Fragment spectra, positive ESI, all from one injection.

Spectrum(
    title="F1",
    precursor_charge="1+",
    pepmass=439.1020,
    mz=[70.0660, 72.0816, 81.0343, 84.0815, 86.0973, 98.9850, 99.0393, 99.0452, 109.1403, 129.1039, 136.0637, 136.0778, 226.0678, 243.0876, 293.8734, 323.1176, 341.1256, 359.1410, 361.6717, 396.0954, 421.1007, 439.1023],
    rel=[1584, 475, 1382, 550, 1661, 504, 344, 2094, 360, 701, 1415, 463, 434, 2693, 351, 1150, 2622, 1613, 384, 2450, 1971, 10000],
    assignment=["C4H8N+", "C4H10N+", "C5H5O+", "C5H10N+", "C5H12N+", "", "", "C5H7O2+", "", "", "", "", "", "", "", "C15H20N2O4P+", "C17H17N4O4+", "", "", "C16H19N3O7P+", "", "precursor"]
)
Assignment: Ion formula C17H20N4O8P+; adduct and structure open. Likely class: Pteridines and derivatives. (p = 0.95). It comes off at 1.8 min.

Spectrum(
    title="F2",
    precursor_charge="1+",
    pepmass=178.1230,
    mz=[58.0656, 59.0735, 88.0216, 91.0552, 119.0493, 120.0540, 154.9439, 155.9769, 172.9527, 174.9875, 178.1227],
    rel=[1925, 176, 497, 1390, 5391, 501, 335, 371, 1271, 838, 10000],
    assignment=["C3H8N+", "", "", "C7H7+", "C8H7O+", "", "", "", "", "", "precursor"]
)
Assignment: Ion formula C11H16NO+; adduct and structure open. Likely class: Benzene and substituted derivatives. (p = 0.99). It comes off at 1.8 min.
Possible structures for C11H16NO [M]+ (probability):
  (2-formylphenyl)methyl-trimethylazanium, C[N+](C)(C)Cc1ccccc1C=O: 0.28
  (3-formylphenyl)methyl-trimethylazanium, C[N+](C)(C)Cc1cccc(C=O)c1: 0.22
  trimethyl(phenacyl)azanium, C[N+](C)(C)CC(=O)c1ccccc1: 0.10
  none of these: 0.40

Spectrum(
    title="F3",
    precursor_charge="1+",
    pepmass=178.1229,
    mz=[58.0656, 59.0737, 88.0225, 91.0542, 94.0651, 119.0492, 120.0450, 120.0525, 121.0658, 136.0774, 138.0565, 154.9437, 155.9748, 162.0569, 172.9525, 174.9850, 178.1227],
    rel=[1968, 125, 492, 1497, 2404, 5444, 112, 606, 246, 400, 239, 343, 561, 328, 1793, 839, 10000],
    assignment=["C3H8N+", "", "", "C7H7+", "C6H8N+", "C8H7O+", "", "", "C8H9O+", "", "", "", "", "", "", "", "precursor"]
)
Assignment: Ion formula C11H16NO+; adduct and structure open. (p = 0.99). It comes off at 2.0 min.
Possible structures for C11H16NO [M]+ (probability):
  (2-formylphenyl)methyl-trimethylazanium, C[N+](C)(C)Cc1ccccc1C=O: 0.28
  (3-formylphenyl)methyl-trimethylazanium, C[N+](C)(C)Cc1cccc(C=O)c1: 0.22
  trimethyl(phenacyl)azanium, C[N+](C)(C)CC(=O)c1ccccc1: 0.10
  none of these: 0.40

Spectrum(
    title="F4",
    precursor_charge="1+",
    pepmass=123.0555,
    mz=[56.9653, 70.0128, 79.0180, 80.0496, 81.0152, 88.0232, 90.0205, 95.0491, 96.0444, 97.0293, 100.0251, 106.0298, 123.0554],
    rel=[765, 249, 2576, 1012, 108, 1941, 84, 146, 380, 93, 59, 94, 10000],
    assignment=["", "", "C5H3O+", "C5H6N+", "", "", "", "", "C5H6NO+", "", "", "", "precursor"]
)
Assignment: Ion C6H7N2O+, likely [M+H]+ of C6H6N2O; structure open. Likely class: Pyridines and derivatives. (p = 0.97). It comes off at 2.1 min.
Possible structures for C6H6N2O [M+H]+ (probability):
  Nicotinamide, NC(=O)c1cccnc1: 0.42
  none of these: 0.58

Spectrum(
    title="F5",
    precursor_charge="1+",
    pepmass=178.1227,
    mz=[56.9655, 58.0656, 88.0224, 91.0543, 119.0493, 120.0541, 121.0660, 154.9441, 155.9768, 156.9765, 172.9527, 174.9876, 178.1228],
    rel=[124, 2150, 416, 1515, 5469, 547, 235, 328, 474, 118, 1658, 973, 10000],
    assignment=["", "C3H8N+", "", "C7H7+", "C8H7O+", "", "C8H9O+", "", "", "", "", "", "precursor"]
)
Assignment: Ion formula C11H16NO+; adduct and structure open. Likely class: Benzene and substituted derivatives. (p = 0.99). It comes off at 2.2 min.
Possible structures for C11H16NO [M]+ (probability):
  (2-formylphenyl)methyl-trimethylazanium, C[N+](C)(C)Cc1ccccc1C=O: 0.28
  (3-formylphenyl)methyl-trimethylazanium, C[N+](C)(C)Cc1cccc(C=O)c1: 0.22
  trimethyl(phenacyl)azanium, C[N+](C)(C)CC(=O)c1ccccc1: 0.10
  none of these: 0.40

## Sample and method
Organism or sample type: Mus musculus
Mass spectrometer: Q-Exactive
Study design: Lung tissue from male LDLR knockout mice on a high-fat diet was extracted for small molecules. Mice were exposed to intermittent hypoxia/hypercapnia (IHH) in a chamber or kept in air on the counter, for 4, 6 or 8 weeks.
Preparation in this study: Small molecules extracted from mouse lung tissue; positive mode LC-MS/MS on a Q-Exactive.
Time: 8 weeks
Medium: high-fat diet
Material: lung tissue
Treatment: air control
Latitude and longitude as deposited: 32.84 N, 117.26 W
Setting: On counter
Method: positive mode LC-MS/MS, Q-Exactive
Genotype: LDLR knockout
Title: Mouse Lung Tissue Extract
Keywords: Mouse, Lung
